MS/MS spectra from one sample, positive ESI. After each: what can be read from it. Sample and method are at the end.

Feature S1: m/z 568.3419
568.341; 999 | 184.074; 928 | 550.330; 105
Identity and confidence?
Ion formula C30H51NO7P+; adduct and structure open. (p = 0.98). Eluted at 1.1 min.
Peak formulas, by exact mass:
  m/z 184.074 C5H15NO4P+
  m/z 550.330 C30H49NO6P+ (H2O lost)
  m/z 568.341 precursor

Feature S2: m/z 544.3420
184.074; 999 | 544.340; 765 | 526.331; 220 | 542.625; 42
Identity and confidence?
Ion C28H51NO7P+, likely [M+H]+ of C28H50NO7P; structure open. (p = 0.98). Eluted at 1.2 min.
Peak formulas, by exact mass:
  m/z 184.074 C5H15NO4P+
  m/z 526.331 C28H49NO6P+ (H2O lost)
  m/z 544.340 precursor

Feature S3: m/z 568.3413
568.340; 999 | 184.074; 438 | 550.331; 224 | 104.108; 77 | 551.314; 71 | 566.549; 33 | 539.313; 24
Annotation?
LPC 22:6, C30H50NO7P, [M+H]+; lysophosphatidylcholine by its class-specific fragments. Eluted at 1.3 min.
Peak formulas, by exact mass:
  m/z 104.108 C5H14NO+
  m/z 184.074 C5H15NO4P+
  m/z 539.313 C29H48O7P+ (CH3N lost)
  m/z 550.331 C30H49NO6P+ (H2O lost)
  m/z 551.314 C30H48O7P+ (NH3 lost)
  m/z 568.340 precursor

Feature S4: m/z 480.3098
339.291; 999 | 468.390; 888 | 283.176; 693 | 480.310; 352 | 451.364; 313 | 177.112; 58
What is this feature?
[M+H]+ of LPE 18:1, C23H46NO7P (rule-based lipid annotation). Eluted at 1.7 min.
Peak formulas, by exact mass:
  m/z 177.112 C8H17O4+
  m/z 339.291 C21H39O3+
  m/z 480.310 precursor

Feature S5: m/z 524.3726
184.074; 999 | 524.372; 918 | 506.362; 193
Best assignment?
C26H54NO7P, seen as [M+H]+: LPC 18:0. Eluted at 2.2 min.
Peak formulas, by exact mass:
  m/z 184.074 C5H15NO4P+
  m/z 506.362 C26H53NO6P+ (H2O lost)
  m/z 524.372 precursor

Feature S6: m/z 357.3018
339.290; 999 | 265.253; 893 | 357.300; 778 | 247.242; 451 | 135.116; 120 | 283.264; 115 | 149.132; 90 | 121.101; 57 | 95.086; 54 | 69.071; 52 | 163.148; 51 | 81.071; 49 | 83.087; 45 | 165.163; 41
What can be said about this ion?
C21H40O4, seen as [M+H]+: MG 18:1. Eluted at 3.0 min.
Peak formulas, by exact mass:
  m/z 83.087 C6H11+
  m/z 95.086 C7H11+
  m/z 247.242 C18H31+
  m/z 265.253 C18H33O+ (C3H8O3 lost)
  m/z 283.264 C18H35O2+ (C3H6O2 lost)
  m/z 339.290 C21H39O3+ (H2O lost)
  m/z 357.300 precursor

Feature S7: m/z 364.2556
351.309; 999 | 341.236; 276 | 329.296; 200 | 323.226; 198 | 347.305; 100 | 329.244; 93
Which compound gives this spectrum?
Unknown. Eluted at 3.2 min.

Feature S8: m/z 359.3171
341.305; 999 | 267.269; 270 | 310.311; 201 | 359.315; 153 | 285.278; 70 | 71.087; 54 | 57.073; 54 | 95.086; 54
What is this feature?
Ion formula C21H43O4+; adduct and structure open. Class: Glycerolipids. (p = 1.00). Eluted at 3.5 min.
Peak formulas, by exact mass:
  m/z 95.086 C7H11+
  m/z 267.269 C18H35O+ (C3H8O3 lost)
  m/z 285.278 C18H37O2+ (C3H6O2 lost)
  m/z 341.305 C21H41O3+ (H2O lost)
  m/z 359.315 precursor

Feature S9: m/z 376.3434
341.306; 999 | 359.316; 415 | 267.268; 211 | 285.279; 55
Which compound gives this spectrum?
Ion C21H46NO4+, likely [M+NH4]+ of C21H42O4; structure open. Class: Glycerolipids. (p = 1.00). Eluted at 3.5 min.
Peak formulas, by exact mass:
  m/z 267.268 C18H35O+
  m/z 285.279 C18H37O2+ (C3H9NO2 lost)
  m/z 341.306 C21H41O3+ (H2O + NH3 lost)
  m/z 359.316 C21H43O4+ (NH3 lost)

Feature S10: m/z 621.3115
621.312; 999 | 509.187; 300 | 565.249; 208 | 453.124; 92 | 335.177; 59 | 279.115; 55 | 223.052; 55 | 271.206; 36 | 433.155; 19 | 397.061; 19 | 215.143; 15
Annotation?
Ion C33H51O7P2+, likely [M+H]+ of C33H50O7P2; structure open. (p = 0.93). Eluted at 4.8 min.
Candidates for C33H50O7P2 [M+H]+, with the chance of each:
  CC(C)(C)c1ccc(OP2OCC3(CO2)COP(=O)(Oc2ccc(C(C)(C)C)cc2C(C)(C)C)OC3)c(C(C)(C)C)c1, p=30%
  CC(C)(C)c1ccc(OP2(=O)OCC3(CO2)COP(=O)(c2ccc(C(C)(C)C)cc2C(C)(C)C)OC3)c(C(C)(C)C)c1 (in silico), p=4%
  something else, p=66%
Peak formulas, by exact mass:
  m/z 215.143 C15H19O+
  m/z 223.052 C11H12O3P+
  m/z 271.206 C19H27O+
  m/z 279.115 C15H20O3P+
  m/z 397.061 C17H19O7P2+
  m/z 433.155 C19H31O7P2+
  m/z 453.124 C21H27O7P2+
  m/z 509.187 C25H35O7P2+
  m/z 565.249 C29H43O7P2+ (C4H8 lost)
  m/z 621.312 precursor

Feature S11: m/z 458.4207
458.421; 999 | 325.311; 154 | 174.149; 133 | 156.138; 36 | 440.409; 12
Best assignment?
Ion C27H56NO4+, likely [M+H]+ of C27H55NO4; structure open. (p = 0.94). Eluted at 5.1 min.
Candidates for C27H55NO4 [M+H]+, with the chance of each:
  CCCCCCCCCCCCCCCCCC(=O)OC(C)CN(CC(C)O)CC(C)O (in silico), p=10%
  something else, p=90%
Peak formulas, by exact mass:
  m/z 156.138 C9H18NO+
  m/z 174.149 C9H20NO2+
  m/z 325.311 C21H41O2+
  m/z 458.421 precursor

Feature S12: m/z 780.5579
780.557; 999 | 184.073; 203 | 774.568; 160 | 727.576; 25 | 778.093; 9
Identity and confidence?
Ion C44H79NO8P+, likely [M+H]+ of C44H78NO8P; structure open. (p = 0.96). Eluted at 5.5 min.
Peak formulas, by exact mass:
  m/z 184.073 C5H15NO4P+
  m/z 780.557 precursor

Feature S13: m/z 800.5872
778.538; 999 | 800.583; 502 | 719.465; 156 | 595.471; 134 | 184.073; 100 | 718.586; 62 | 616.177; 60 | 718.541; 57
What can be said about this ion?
No confident match or formula. Eluted at 5.7 min.

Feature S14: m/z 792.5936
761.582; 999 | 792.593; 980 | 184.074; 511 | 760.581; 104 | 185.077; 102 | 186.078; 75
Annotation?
ether phosphatidylcholine; PC O-38:6; C46H82NO7P; [M+H]+. Eluted at 6.2 min.
Peak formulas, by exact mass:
  m/z 184.074 C5H15NO4P+
  m/z 792.593 precursor

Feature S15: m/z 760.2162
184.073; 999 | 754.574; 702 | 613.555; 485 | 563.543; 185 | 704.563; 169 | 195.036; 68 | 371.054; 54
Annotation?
Not annotated. Eluted at 7.2 min.

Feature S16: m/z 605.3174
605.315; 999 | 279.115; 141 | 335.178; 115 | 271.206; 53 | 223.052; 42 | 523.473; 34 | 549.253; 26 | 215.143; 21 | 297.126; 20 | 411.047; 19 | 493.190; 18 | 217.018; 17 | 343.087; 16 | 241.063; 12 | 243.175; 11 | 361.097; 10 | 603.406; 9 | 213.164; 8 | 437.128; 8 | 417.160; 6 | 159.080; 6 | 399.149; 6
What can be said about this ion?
Level 3: C33H50O6P2 | [M+H]+ | Bis (2,4-di-tert-butylphenyl) pentaerythritol diphosphite or isomer | C1OP(Oc2ccc(C(C)(C)C)cc2C(C)(C)C)OCC12COP(Oc1ccc(C(C)(C)C)cc1C(C)(C)C)OC2. Eluted at 7.4 min.
Peak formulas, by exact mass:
  m/z 159.080 C11H11O+
  m/z 213.164 C16H21+
  m/z 215.143 C15H19O+
  m/z 223.052 C11H12O3P+
  m/z 243.175 C17H23O+
  m/z 271.206 C19H27O+
  m/z 279.115 C15H20O3P+
  m/z 605.315 precursor

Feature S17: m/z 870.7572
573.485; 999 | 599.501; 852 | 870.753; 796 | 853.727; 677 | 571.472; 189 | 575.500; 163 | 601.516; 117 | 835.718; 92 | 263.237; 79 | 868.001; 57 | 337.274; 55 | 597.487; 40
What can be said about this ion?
triacylglycerol; TG 52:5; C55H96O6; [M+NH4]+. Eluted at 9.9 min.
Peak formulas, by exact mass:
  m/z 263.237 C18H31O+
  m/z 337.274 C21H37O3+
  m/z 571.472 C37H63O4+
  m/z 597.487 C39H65O4+
  m/z 835.718 C55H95O5+ (H2O + NH3 lost)
  m/z 853.727 C55H97O6+ (NH3 lost)
  m/z 870.753 precursor

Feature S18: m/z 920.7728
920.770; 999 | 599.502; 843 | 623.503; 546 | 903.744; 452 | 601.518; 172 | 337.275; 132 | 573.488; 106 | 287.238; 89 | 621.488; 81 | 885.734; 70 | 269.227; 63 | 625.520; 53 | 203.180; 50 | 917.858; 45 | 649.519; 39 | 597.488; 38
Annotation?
[M+NH4]+ of TG 56:8, C59H98O6 (rule-based lipid annotation). Sum composition; the individual chains are not resolved. Eluted at 10.0 min.
Peak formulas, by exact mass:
  m/z 203.180 C15H23+
  m/z 269.227 C20H29+
  m/z 287.238 C20H31O+
  m/z 337.275 C21H37O3+
  m/z 573.488 C37H65O4+
  m/z 597.488 C39H65O4+
  m/z 601.518 C39H69O4+
  m/z 621.488 C41H65O4+
  m/z 623.503 C41H67O4+
  m/z 625.520 C41H69O4+
  m/z 649.519 C43H69O4+
  m/z 885.734 C59H97O5+ (H2O + NH3 lost)
  m/z 903.744 C59H99O6+ (NH3 lost)
  m/z 920.770 precursor

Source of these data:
Sample origin: Mus musculus
Study design: Agouti mouse dams were fed control, Mediterranean or western diets before and during pregnancy and lactation. Plasma lipidomics of offspring at about 10 months of age tests whether prenatal diet changes lipid composition and metabolic risk.
Treatment: control diet (maternal)
Method: QTOF positive mode
Material: plasma
Time: 10.4 months of age
Project: Metabolomics Workbench ST000779 - GNPS - Lipidomics pilot project for mice exposure to bisphenol A and high fat diets
